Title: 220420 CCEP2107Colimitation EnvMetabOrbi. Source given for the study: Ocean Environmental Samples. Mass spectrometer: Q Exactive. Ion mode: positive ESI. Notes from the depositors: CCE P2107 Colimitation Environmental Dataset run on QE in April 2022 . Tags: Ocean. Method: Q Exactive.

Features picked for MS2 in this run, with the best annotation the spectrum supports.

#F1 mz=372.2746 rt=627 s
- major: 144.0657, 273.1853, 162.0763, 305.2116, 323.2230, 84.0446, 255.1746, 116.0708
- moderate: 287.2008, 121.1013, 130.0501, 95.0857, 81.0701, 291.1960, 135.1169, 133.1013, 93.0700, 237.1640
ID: The ion is C20H38NO5+.
Peaks: 323.2230: C19H31O4+ (CH7NO lost); 305.2116: C19H29O3+ (CH9NO2 lost); 291.1960: C18H27O3+ (C2H11NO2 lost); 287.2008: C19H27O2+ (CH11NO3 lost); 273.1853: C18H25O2+ (C2H13NO3 lost); 255.1746: C18H23O+; 162.0763: C6H12NO4+; 135.1169: C10H15+; 133.1013: C10H13+; 121.1013: C9H13+; 95.0857: C7H11+; 93.0700: C7H9+; 81.0701: C6H9+

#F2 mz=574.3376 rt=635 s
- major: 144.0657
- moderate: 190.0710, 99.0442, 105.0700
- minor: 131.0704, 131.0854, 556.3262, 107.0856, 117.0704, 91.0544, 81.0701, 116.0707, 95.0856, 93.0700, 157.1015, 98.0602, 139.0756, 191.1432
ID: The ion is C32H48NO8+.
Peaks: 556.3262: C32H46NO7+ (H2O lost); 190.0710: C7H12NO5+; 157.1015: C12H13+; 144.0657: C6H10NO3+; 139.0756: C8H11O2+; 131.0854: C10H11+; 131.0704: C6H11O3+; 117.0704: C9H9+; 116.0707: C5H10NO2+; 107.0856: C8H11+; 105.0700: C8H9+; 99.0442: C5H7O2+; 98.0602: C5H8NO+; 95.0856: C7H11+; 93.0700: C7H9+; 91.0544: C7H7+; 81.0701: C6H9+

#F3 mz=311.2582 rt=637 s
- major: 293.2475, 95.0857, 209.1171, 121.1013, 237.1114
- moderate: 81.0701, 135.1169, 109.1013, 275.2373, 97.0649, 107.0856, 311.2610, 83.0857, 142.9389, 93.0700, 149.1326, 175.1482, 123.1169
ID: The ion is C19H35O3+.
Peaks: 311.2610: precursor; 293.2475: C19H33O2+ (H2O lost); 275.2373: C19H31O+ (2 H2O lost); 149.1326: C11H17+; 135.1169: C10H15+; 123.1169: C9H15+; 121.1013: C9H13+; 109.1013: C8H13+; 107.0856: C8H11+; 97.0649: C6H9O+; 95.0857: C7H11+; 93.0700: C7H9+; 83.0857: C6H11+; 81.0701: C6H9+

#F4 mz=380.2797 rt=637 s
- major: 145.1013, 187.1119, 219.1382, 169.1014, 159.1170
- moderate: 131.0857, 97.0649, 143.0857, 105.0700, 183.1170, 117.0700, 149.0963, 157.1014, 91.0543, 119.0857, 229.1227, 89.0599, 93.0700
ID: C22H38NO4+; most likely C22H34O4 as [M+NH4]+. No structure assigned.
Peaks: 219.1382: C14H19O2+; 187.1119: C13H15O+; 183.1170: C14H15+; 169.1014: C13H13+; 159.1170: C12H15+; 157.1014: C12H13+; 149.0963: C10H13O+; 145.1013: C11H13+; 143.0857: C11H11+; 131.0857: C10H11+; 119.0857: C9H11+; 117.0700: C9H9+; 105.0700: C8H9+; 97.0649: C6H9O+; 93.0700: C7H9+; 91.0543: C7H7+

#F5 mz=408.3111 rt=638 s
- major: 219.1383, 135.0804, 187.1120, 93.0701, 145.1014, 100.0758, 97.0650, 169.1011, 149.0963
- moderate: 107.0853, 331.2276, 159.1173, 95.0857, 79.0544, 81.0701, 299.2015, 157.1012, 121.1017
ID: The ion is C24H42NO4+.
Peaks: 331.2276: C21H31O3+ (C3H11NO lost); 219.1383: C14H19O2+; 187.1120: C13H15O+; 169.1011: C13H13+; 159.1173: C12H15+; 157.1012: C12H13+; 149.0963: C10H13O+; 145.1014: C11H13+; 135.0804: C9H11O+; 121.1017: C9H13+; 107.0853: C8H11+; 97.0650: C6H9O+; 95.0857: C7H11+; 93.0701: C7H9+; 81.0701: C6H9+; 79.0544: C6H7+

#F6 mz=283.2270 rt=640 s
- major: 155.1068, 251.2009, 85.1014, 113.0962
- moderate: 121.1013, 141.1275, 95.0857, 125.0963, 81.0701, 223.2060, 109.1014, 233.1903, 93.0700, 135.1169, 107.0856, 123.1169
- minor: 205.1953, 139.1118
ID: The ion is C17H31O3+.
Peaks: 251.2009: C16H27O2+ (CH4O lost); 233.1903: C16H25O+ (CH6O2 lost); 223.2060: C15H27O+ (C2H4O2 lost); 205.1953: C15H25+ (C2H6O3 lost); 155.1068: C9H15O2+; 141.1275: C9H17O+; 139.1118: C9H15O+; 135.1169: C10H15+; 125.0963: C8H13O+; 123.1169: C9H15+; 121.1013: C9H13+; 113.0962: C7H13O+; 109.1014: C8H13+; 107.0856: C8H11+; 95.0857: C7H11+; 93.0700: C7H9+; 85.1014: C6H13+; 81.0701: C6H9+

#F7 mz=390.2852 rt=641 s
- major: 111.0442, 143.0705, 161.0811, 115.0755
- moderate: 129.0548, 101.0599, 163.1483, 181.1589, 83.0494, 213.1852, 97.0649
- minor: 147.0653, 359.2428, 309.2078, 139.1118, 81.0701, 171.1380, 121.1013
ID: C20H40NO6+; most likely C20H36O6 as [M+NH4]+. No structure assigned. Likely class: Fatty Acyls.
Peaks: 359.2428: C19H35O6+ (CH5N lost); 213.1852: C13H25O2+; 181.1589: C12H21O+; 171.1380: C10H19O2+; 163.1483: C12H19+; 161.0811: C7H13O4+; 147.0653: C6H11O4+; 143.0705: C7H11O3+; 139.1118: C9H15O+; 129.0548: C6H9O3+; 121.1013: C9H13+; 115.0755: C6H11O2+; 111.0442: C6H7O2+; 101.0599: C5H9O2+; 97.0649: C6H9O+; 83.0494: C5H7O+; 81.0701: C6H9+

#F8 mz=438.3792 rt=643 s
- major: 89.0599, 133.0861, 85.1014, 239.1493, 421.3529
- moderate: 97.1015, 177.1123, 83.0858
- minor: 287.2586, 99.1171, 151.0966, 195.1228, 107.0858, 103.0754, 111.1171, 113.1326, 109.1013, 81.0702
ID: C23H52NO6+; most likely C23H48O6 as [M+NH4]+. No structure assigned. Likely class: Organooxygen compounds.
Peaks: 421.3529: C23H49O6+ (NH3 lost); 239.1493: C10H23O6+; 195.1228: C8H19O5+; 151.0966: C6H15O4+; 113.1326: C8H17+; 111.1171: C8H15+; 109.1013: C8H13+; 107.0858: C8H11+; 103.0754: C5H11O2+; 99.1171: C7H15+; 97.1015: C7H13+; 85.1014: C6H13+; 83.0858: C6H11+; 81.0702: C6H9+
Structure candidates for C23H48O6 [M+NH4]+, most likely first: 2-[2-[2-[2-(2-tridecoxyethoxy)ethoxy]ethoxy]ethoxy]ethanol, CCCCCCCCCCCCCOCCOCCOCCOCCOCCO: 30%; something else: 70%

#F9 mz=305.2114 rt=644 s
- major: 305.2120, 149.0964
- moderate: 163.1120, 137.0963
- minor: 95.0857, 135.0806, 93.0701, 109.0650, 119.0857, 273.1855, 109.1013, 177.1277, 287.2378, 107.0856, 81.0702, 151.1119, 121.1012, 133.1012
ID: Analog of 7-ethenyl-1,4a,7-trimethyl-3,4,6,8,8a,9,10,10a-octahydro-2H-phenanthrene-1-carboxylic acid (C=CC1(C)CC=C2C(CCC3C(C)(C(=O)O)CCCC23C)C1); mass difference +1.9793, +O -CH2. Formula C19H28O3, [M+H]+. The scaffold is a hypothesis.
Peaks: 305.2120: precursor; 163.1120: C11H15O+; 149.0964: C10H13O+; 137.0963: C9H13O+; 135.0806: C9H11O+; 133.1012: C10H13+; 121.1012: C9H13+; 119.0857: C9H11+; 109.1013: C8H13+; 109.0650: C7H9O+; 107.0856: C8H11+; 95.0857: C7H11+; 93.0701: C7H9+; 81.0702: C6H9+

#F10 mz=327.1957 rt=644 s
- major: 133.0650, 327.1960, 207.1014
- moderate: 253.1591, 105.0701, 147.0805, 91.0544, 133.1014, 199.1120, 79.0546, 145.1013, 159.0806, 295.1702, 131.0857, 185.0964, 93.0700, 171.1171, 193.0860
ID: The ion is C21H27O3+.
Peaks: 327.1960: precursor; 295.1702: C20H23O2+ (CH4O lost); 253.1591: C18H21O+ (C3H6O2 lost); 207.1014: C12H15O3+; 199.1120: C14H15O+; 193.0860: C11H13O3+; 185.0964: C13H13O+; 171.1171: C13H15+; 159.0806: C11H11O+; 147.0805: C10H11O+; 145.1013: C11H13+; 133.1014: C10H13+; 133.0650: C9H9O+; 131.0857: C10H11+; 105.0701: C8H9+; 93.0700: C7H9+; 91.0544: C7H7+; 79.0546: C6H7+

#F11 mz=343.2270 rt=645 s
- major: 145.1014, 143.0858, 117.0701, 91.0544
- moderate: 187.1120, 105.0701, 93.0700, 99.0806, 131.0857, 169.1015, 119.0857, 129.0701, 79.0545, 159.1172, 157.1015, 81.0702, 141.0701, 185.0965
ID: The ion is C22H31O3+.
Peaks: 187.1120: C13H15O+; 185.0965: C13H13O+; 169.1015: C13H13+; 159.1172: C12H15+; 157.1015: C12H13+; 145.1014: C11H13+; 143.0858: C11H11+; 141.0701: C11H9+; 131.0857: C10H11+; 129.0701: C10H9+; 119.0857: C9H11+; 117.0701: C9H9+; 105.0701: C8H9+; 99.0806: C6H11O+; 93.0700: C7H9+; 91.0544: C7H7+; 81.0702: C6H9+; 79.0545: C6H7+

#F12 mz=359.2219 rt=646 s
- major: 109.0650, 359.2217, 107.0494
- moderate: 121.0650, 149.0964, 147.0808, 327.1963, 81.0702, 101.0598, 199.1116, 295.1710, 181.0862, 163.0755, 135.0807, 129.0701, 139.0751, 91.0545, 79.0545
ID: The ion is C22H31O4+.
Peaks: 359.2217: precursor; 327.1963: C21H27O3+ (CH4O lost); 199.1116: C14H15O+; 181.0862: C10H13O3+; 163.0755: C10H11O2+; 149.0964: C10H13O+; 147.0808: C10H11O+; 139.0751: C8H11O2+; 135.0807: C9H11O+; 129.0701: C10H9+; 121.0650: C8H9O+; 109.0650: C7H9O+; 107.0494: C7H7O+; 101.0598: C5H9O2+; 91.0545: C7H7+; 81.0702: C6H9+; 79.0545: C6H7+

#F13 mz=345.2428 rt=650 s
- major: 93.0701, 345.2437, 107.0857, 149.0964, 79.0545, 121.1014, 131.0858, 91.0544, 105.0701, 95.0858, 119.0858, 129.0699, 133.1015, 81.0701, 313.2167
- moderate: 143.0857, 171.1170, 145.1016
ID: Level 3: related to the [M+H]+ ion of Corticosterone, CC12CCC(=O)C=C1CCC1C2C(O)CC2(C)C(C(=O)CO)CCC12, with +CH2 -O (-1.9793 Da). Formula C22H32O3, [M+H]+. The formula is firmer than the structure.
Peaks: 345.2437: precursor; 171.1170: C13H15+; 149.0964: C10H13O+; 145.1016: C11H13+; 143.0857: C11H11+; 133.1015: C10H13+; 131.0858: C10H11+; 129.0699: C10H9+; 121.1014: C9H13+; 119.0858: C9H11+; 107.0857: C8H11+; 105.0701: C8H9+; 95.0858: C7H11+; 93.0701: C7H9+; 91.0544: C7H7+; 81.0701: C6H9+; 79.0545: C6H7+

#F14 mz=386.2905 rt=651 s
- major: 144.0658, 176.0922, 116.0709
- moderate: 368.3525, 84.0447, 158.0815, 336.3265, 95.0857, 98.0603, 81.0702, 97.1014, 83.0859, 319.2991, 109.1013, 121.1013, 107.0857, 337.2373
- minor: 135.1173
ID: C21H40NO5+; most likely C21H39NO5 as [M+H]+. No structure assigned. Likely class: Carboxylic acids and derivatives.
Peaks: 337.2373: C20H33O4+ (CH7NO lost); 176.0922: C7H14NO4+; 158.0815: C7H12NO3+; 144.0658: C6H10NO3+; 135.1173: C10H15+; 121.1013: C9H13+; 116.0709: C5H10NO2+; 109.1013: C8H13+; 107.0857: C8H11+; 98.0603: C5H8NO+; 97.1014: C7H13+; 95.0857: C7H11+; 84.0447: C4H6NO+; 83.0859: C6H11+; 81.0702: C6H9+
Structure candidates for C21H39NO5 [M+H]+, most likely first: dimethyl 2-(tetradecanoylamino)pentanedioate, CCCCCCCCCCCCCC(=O)NC(CCC(=O)OC)C(=O)OC: 21%; something else: 79%

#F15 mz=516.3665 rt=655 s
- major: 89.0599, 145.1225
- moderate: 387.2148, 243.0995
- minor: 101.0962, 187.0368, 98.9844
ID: The ion is C24H55NO8P+. This ion alone may not settle the call.
Peaks: 387.2148: C16H36O8P+; 243.0995: C8H20O6P+; 145.1225: C8H17O2+; 89.0599: C4H9O2+

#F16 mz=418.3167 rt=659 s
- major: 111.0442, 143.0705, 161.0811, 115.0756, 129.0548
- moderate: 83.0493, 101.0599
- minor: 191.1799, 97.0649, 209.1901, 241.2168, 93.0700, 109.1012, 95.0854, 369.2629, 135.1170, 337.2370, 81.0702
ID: C22H44NO6+; most likely C22H40O6 as [M+NH4]+. No structure assigned. Likely class: Fatty Acyls.
Peaks: 241.2168: C15H29O2+; 209.1901: C14H25O+; 191.1799: C14H23+; 161.0811: C7H13O4+; 143.0705: C7H11O3+; 129.0548: C6H9O3+; 115.0756: C6H11O2+; 111.0442: C6H7O2+; 109.1012: C8H13+; 101.0599: C5H9O2+; 97.0649: C6H9O+; 95.0854: C7H11+; 93.0700: C7H9+; 83.0493: C5H7O+

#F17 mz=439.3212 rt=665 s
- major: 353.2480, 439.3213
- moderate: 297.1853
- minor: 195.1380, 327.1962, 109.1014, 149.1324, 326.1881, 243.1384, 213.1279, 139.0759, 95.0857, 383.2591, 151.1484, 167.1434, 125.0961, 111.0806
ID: The ion is C29H43O3+.
Peaks: 439.3213: precursor; 353.2480: C24H33O2+ (C5H10O lost); 327.1962: C21H27O3+; 297.1853: C20H25O2+; 195.1380: C12H19O2+; 149.1324: C11H17+; 109.1014: C8H13+

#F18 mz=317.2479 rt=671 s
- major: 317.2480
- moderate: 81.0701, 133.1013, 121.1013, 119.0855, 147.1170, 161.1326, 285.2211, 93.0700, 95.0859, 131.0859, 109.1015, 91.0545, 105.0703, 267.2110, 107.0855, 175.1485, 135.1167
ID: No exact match. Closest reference: FA 20:5 ethyl ester ([M+H]+ 331.2632), shifted by -14.0157 (-CH2). That gives C21H32O2 ([M+H]+). Probably one CH2 fewer (demethylated form or lower homolog); the site is not known. The formula is firmer than the structure.
Peaks: 317.2480: precursor; 285.2211: C20H29O+ (CH4O lost); 267.2110: C20H27+ (CH6O2 lost); 175.1485: C13H19+; 161.1326: C12H17+; 147.1170: C11H15+; 135.1167: C10H15+; 133.1013: C10H13+; 131.0859: C10H11+; 121.1013: C9H13+; 119.0855: C9H11+; 109.1015: C8H13+; 107.0855: C8H11+; 105.0703: C8H9+; 95.0859: C7H11+; 93.0700: C7H9+; 91.0545: C7H7+; 81.0701: C6H9+

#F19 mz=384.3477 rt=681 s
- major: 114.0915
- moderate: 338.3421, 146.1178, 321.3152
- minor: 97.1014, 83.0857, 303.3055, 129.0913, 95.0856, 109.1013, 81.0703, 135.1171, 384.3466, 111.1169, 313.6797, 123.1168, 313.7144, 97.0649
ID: C23H46NO3+; most likely C23H45NO3 as [M+H]+. No structure assigned.
Peaks: 384.3466: precursor; 338.3421: C22H44NO+ (CH2O2 lost); 321.3152: C22H41O+ (CH5NO2 lost); 303.3055: C22H39+ (CH7NO3 lost); 146.1178: C7H16NO2+; 135.1171: C10H15+; 129.0913: C7H13O2+; 123.1168: C9H15+; 114.0915: C6H12NO+; 111.1169: C8H15+; 109.1013: C8H13+; 97.1014: C7H13+; 97.0649: C6H9O+; 95.0856: C7H11+; 83.0857: C6H11+; 81.0703: C6H9+

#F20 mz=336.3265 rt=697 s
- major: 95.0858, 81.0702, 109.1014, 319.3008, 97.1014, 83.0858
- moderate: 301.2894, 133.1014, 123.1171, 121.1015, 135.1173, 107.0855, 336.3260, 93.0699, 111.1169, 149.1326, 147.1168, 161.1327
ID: The ion is C22H42NO+.
Peaks: 336.3260: precursor; 319.3008: C22H39O+ (NH3 lost); 301.2894: C22H37+ (H2O + NH3 lost); 161.1327: C12H17+; 149.1326: C11H17+; 147.1168: C11H15+; 135.1173: C10H15+; 133.1014: C10H13+; 123.1171: C9H15+; 121.1015: C9H13+; 111.1169: C8H15+; 109.1014: C8H13+; 107.0855: C8H11+; 97.1014: C7H13+; 95.0858: C7H11+; 93.0699: C7H9+; 83.0858: C6H11+; 81.0702: C6H9+

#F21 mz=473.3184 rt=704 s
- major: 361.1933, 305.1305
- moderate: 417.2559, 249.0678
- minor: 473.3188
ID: C29H46O3P+; most likely C29H45O3P as [M+H]+. No structure assigned. Likely class: Benzene and substituted derivatives.
Peaks: 473.3188: precursor; 417.2559: C25H38O3P+ (C4H8 lost); 361.1933: C21H30O3P+; 305.1305: C17H22O3P+; 249.0678: C13H14O3P+
Structure candidates for C29H45O3P [M+H]+, most likely first: CC(C)(C)c1ccc(OP(C)(=O)Oc2ccc(C(C)(C)C)cc2C(C)(C)C)c(C(C)(C)C)c1: 25%; bis(2,4-ditert-butylphenyl) methyl phosphite, COP(Oc1ccc(C(C)(C)C)cc1C(C)(C)C)Oc1ccc(C(C)(C)C)cc1C(C)(C)C: 14%; Cc1cc(C(C)(C)C)c(OP(O)Oc2ccc(C(C)(C)C)cc2C(C)(C)C)c(C(C)(C)C)c1: 11%; something else: 50%

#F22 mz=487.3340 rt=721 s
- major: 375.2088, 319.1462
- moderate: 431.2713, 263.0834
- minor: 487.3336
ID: C30H48O3P+; most likely C30H47O3P as [M+H]+. No structure assigned. Likely class: Benzene and substituted derivatives.
Peaks: 487.3336: precursor; 431.2713: C26H40O3P+ (C4H8 lost); 375.2088: C22H32O3P+; 319.1462: C18H24O3P+; 263.0834: C14H16O3P+
Structure candidates for C30H47O3P [M+H]+, most likely first: CCP(=O)(Oc1ccc(C(C)(C)C)cc1C(C)(C)C)Oc1ccc(C(C)(C)C)cc1C(C)(C)C (in silico): 8%; bis(2,4-ditert-butyl-6-methylphenyl) hydrogen phosphite, Cc1cc(C(C)(C)C)cc(C(C)(C)C)c1OP(O)Oc1c(C)cc(C(C)(C)C)cc1C(C)(C)C: 6%; bis(2,4-ditert-butylphenyl) ethyl phosphite, CCOP(Oc1ccc(C(C)(C)C)cc1C(C)(C)C)Oc1ccc(C(C)(C)C)cc1C(C)(C)C: 4%; bis(2,6-ditert-butyl-4-methylphenyl) hydrogen phosphite, Cc1cc(C(C)(C)C)c(OP(O)Oc2c(C(C)(C)C)cc(C)cc2C(C)(C)C)c(C(C)(C)C)c1: 4%; something else: 78%
